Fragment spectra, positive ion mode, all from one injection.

MsmsSpectrum(Id=1, PrecMz=191.1794, ChargeState="1+", masses=[79.0548, 81.0704, 83.0861, 91.0546, 93.0703, 95.0495, 95.0860, 105.0702, 107.0859, 109.0649, 109.1015, 110.1048, 119.0858, 121.1013, 122.1046, 123.1169, 131.0855, 133.0650, 133.1012, 135.0806, 135.1168, 136.1202, 145.1012, 147.1167, 149.1324, 173.1325, 175.1479, 191.1793], heights=[18, 22, 3, 6, 34, 3, 31, 9, 29, 3, 32, 3, 6, 100, 11, 8, 6, 3, 19, 5, 61, 6, 4, 6, 12, 6, 7, 62], annotation=["C6H7+", "C6H9+", "", "C7H7+", "C7H9+", "", "C7H11+", "C8H9+", "C8H11+", "", "C8H13+", "", "C9H11+", "C9H13+", "", "C9H15+", "", "", "C10H13+", "", "C10H15+", "", "", "C11H15+", "C11H17+", "", "C13H19+", "C14H23+ precursor"])
Interpretation: Composition C14H23+; not identified further. Retention 308 s.

MsmsSpectrum(Id=2, PrecMz=355.2478, ChargeState="1+", masses=[81.0704, 83.0497, 83.0861, 93.0703, 95.0859, 97.1016, 101.0601, 107.0858, 109.1015, 111.0443, 119.0857, 121.1013, 123.1169, 129.0547, 133.1011, 135.1168, 142.1589, 142.9385, 147.0651, 147.1167, 149.1324, 161.1324, 191.1793, 209.1898, 245.2261, 263.2366, 296.2579, 315.1953], heights=[92, 26, 39, 42, 100, 32, 86, 44, 75, 90, 27, 52, 33, 53, 31, 39, 34, 28, 23, 24, 27, 25, 27, 22, 36, 36, 33, 26], annotation=["C6H9+", "C5H7O+", "C6H11+", "C7H9+", "C7H11+", "C7H13+", "C5H9O2+", "C8H11+", "C8H13+", "C6H7O2+", "C9H11+", "C9H13+", "C9H15+", "C6H9O3+", "C10H13+", "C10H15+", "", "", "C6H11O4+", "C11H15+", "C11H17+", "C12H17+", "C14H23+", "C14H25O+", "C18H29+", "C18H31O+", "", ""])
Interpretation: Composition C20H35O5+; not identified further. Retention 310 s.

MsmsSpectrum(Id=3, PrecMz=373.2569, ChargeState="1+", masses=[81.0704, 83.0497, 83.0861, 93.0703, 95.0860, 97.1016, 101.0601, 107.0858, 109.1014, 111.0443, 111.0807, 112.0476, 119.0858, 121.1013, 123.1170, 125.0962, 129.0547, 133.1012, 135.1168, 139.1115, 147.0651, 149.1324, 187.1118, 191.1793, 209.1898, 226.2163, 227.2002, 227.2201], heights=[21, 22, 16, 18, 26, 14, 92, 18, 22, 100, 10, 8, 9, 20, 8, 13, 75, 8, 20, 8, 41, 12, 11, 36, 42, 75, 36, 23], annotation=["C6H9+", "C5H7O+", "C6H11+", "C7H9+", "C7H11+", "C7H13+", "C5H9O2+", "C8H11+", "C8H13+", "C6H7O2+", "C7H11O+", "", "C9H11+", "C9H13+", "C9H15+", "", "C6H9O3+", "C10H13+", "C10H15+", "C9H15O+", "C6H11O4+", "C11H17+", "C13H15O+", "C14H23+", "C14H25O+", "", "C14H27O2+", ""])
Interpretation: C20H37O6+; most likely C20H36O6 as [M+H]+. No structure assigned. Retention 310 s.

MsmsSpectrum(Id=4, PrecMz=315.1954, ChargeState="1+", masses=[81.0704, 95.0859, 105.0338, 106.0501, 109.1014, 149.0596, 150.0629, 155.1428, 187.1116, 188.1150, 199.1113, 279.2317, 315.1952], heights=[4, 4, 19, 4, 2, 100, 13, 2, 24, 4, 2, 2, 15], annotation=["C6H9+", "C7H11+", "C7H5O+", "", "", "C9H9O2+", "", "", "C13H15O+", "", "", "", "C20H27O3+ precursor"])
Interpretation: Composition C20H27O3+; not identified further. May be an in-source fragment of scan 2. Retention 311 s.

MsmsSpectrum(Id=5, PrecMz=217.1950, ChargeState="1+", masses=[79.0548, 81.0704, 83.0861, 91.0546, 93.0703, 95.0859, 97.1015, 105.0702, 107.0858, 109.1014, 119.0857, 121.1013, 123.1169, 133.1012, 134.1044, 135.1168, 136.1200, 145.1009, 147.1167, 148.1199, 149.1324, 159.1167, 161.1323, 162.1356, 175.1480, 189.1636, 201.1637, 217.1949], heights=[7, 16, 3, 14, 12, 19, 3, 17, 13, 14, 27, 25, 7, 34, 4, 24, 3, 2, 30, 4, 6, 5, 29, 4, 13, 5, 3, 100], annotation=["C6H7+", "C6H9+", "C6H11+", "C7H7+", "C7H9+", "C7H11+", "C7H13+", "C8H9+", "C8H11+", "C8H13+", "C9H11+", "C9H13+", "C9H15+", "C10H13+", "", "C10H15+", "", "C11H13+", "C11H15+", "", "C11H17+", "C12H15+", "C12H17+", "", "C13H19+", "C14H21+", "C15H21+", "C16H25+ precursor"])
Interpretation: Composition C16H25+; not identified further. Retention 311 s.

MsmsSpectrum(Id=6, PrecMz=437.2911, ChargeState="1+", masses=[79.0548, 81.0704, 83.0497, 83.0861, 89.0602, 91.0547, 93.0703, 95.0496, 95.0859, 97.0651, 97.1015, 101.0600, 105.0702, 107.0858, 109.1014, 111.0443, 119.0856, 121.1013, 123.1169, 125.0961, 129.0547, 133.1011, 135.1168, 145.1010, 147.0658, 147.1167, 203.0911, 437.2924], heights=[27, 98, 39, 28, 26, 19, 47, 19, 100, 20, 26, 73, 21, 46, 64, 84, 30, 42, 23, 31, 53, 33, 30, 19, 20, 26, 28, 64], annotation=["C6H7+", "C6H9+", "C5H7O+", "C6H11+", "", "C7H7+", "C7H9+", "C6H7O+", "C7H11+", "C6H9O+", "C7H13+", "C5H9O2+", "C8H9+", "C8H11+", "C8H13+", "C6H7O2+", "C9H11+", "C9H13+", "C9H15+", "", "C6H9O3+", "C10H13+", "C10H15+", "C11H13+", "C6H11O4+", "C11H15+", "C9H15O5+", "C25H41O6+ precursor"])
Interpretation: Level 4: C25H40O6 | [M+H]+. Retention 312 s.

MsmsSpectrum(Id=7, PrecMz=223.2055, ChargeState="1+", masses=[79.0548, 81.0704, 83.0861, 85.0653, 93.0703, 95.0860, 97.0651, 97.1016, 99.0446, 107.0858, 109.1014, 111.0443, 119.0856, 121.1013, 123.0806, 123.1170, 125.0963, 127.1118, 135.1168, 137.1325, 141.1272, 147.1168, 155.1429, 156.1463, 165.1273, 197.1899, 207.1378, 223.2054], heights=[15, 61, 16, 8, 20, 68, 8, 13, 7, 20, 27, 9, 7, 24, 7, 14, 9, 16, 11, 7, 12, 7, 66, 8, 8, 22, 7, 100], annotation=["C6H7+", "C6H9+", "C6H11+", "C5H9O+", "C7H9+", "C7H11+", "C6H9O+", "C7H13+", "", "C8H11+", "C8H13+", "", "C9H11+", "C9H13+", "", "C9H15+", "", "C8H15O+", "C10H15+", "C10H17+", "C9H17O+", "", "C10H19O+", "", "C11H17O+", "C13H25O+", "", "C15H27O+ precursor"])
Interpretation: Composition C15H27O+; not identified further. Retention 312 s.

MsmsSpectrum(Id=8, PrecMz=616.4645, ChargeState="1+", masses=[81.0705, 83.0861, 85.1017, 87.0446, 89.0602, 90.0635, 95.0860, 97.1016, 107.0859, 117.0912, 121.0650, 125.0962, 131.0704, 133.0860, 134.0893, 141.1636, 175.0963, 177.1120, 185.1897, 201.1118, 221.1378, 227.1270, 229.2160, 273.2421, 447.3463, 459.2805, 599.4373, 616.4678], heights=[2, 4, 22, 9, 100, 5, 2, 3, 2, 7, 2, 3, 3, 53, 4, 3, 2, 18, 3, 2, 4, 3, 7, 5, 2, 2, 4, 2], annotation=["", "C6H11+", "C6H13+", "C4H7O2+", "C4H9O2+", "", "", "C7H13+", "", "C6H13O2+", "", "", "C6H11O3+", "C6H13O3+", "", "", "C8H15O4+", "C8H17O4+", "C12H25O+", "", "C10H21O5+", "", "C14H29O2+", "C16H33O3+", "", "", "C30H63O11+", "C30H66NO11+ precursor"])
Interpretation: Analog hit: Polidocanol | CCCCCCCCCCCCOCCOCCOCCOCCOCCOCCOCCOCCOCCO | [M+NH4]+ | delta +15.9949 | +O. Likely C30H62O11, observed as [M+NH4]+. The formula is firmer than the structure. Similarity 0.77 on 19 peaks. Retention 313 s.

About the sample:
Source given for the study: environmental samples
MS platform: Q-Exactive
Preparation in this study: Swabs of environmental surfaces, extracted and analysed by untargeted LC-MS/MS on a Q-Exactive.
Material: environmental swab
Setting: human habitat
Data set: MS Human Habitat Group 2
Accession: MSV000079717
